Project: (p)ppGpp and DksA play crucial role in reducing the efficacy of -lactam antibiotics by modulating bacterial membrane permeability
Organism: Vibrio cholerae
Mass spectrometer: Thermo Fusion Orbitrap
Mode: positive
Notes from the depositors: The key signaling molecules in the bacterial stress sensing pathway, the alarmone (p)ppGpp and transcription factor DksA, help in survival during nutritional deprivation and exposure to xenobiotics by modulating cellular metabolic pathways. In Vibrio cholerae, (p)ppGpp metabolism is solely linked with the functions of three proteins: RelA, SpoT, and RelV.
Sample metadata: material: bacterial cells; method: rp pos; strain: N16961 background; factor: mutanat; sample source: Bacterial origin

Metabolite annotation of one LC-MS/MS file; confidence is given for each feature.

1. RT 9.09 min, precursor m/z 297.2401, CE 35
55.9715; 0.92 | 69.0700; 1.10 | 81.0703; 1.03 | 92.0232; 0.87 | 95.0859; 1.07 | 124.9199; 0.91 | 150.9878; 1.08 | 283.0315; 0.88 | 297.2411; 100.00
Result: Ion C16H34NaO3+, likely [M+Na]+ of C16H34O3; structure open. Another ion of the same compound would help confirm this.

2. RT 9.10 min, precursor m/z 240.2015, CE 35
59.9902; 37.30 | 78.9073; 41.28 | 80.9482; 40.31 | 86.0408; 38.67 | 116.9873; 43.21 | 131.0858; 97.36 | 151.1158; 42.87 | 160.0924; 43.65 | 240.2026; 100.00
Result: No annotation.

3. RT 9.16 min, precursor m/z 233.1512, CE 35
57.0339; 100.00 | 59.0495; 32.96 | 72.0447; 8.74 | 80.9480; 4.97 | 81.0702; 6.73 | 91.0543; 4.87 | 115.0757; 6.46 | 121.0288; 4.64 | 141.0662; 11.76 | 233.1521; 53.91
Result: Ion formula C13H22NaO2+; adduct and structure open. Another ion of the same compound would help confirm this.
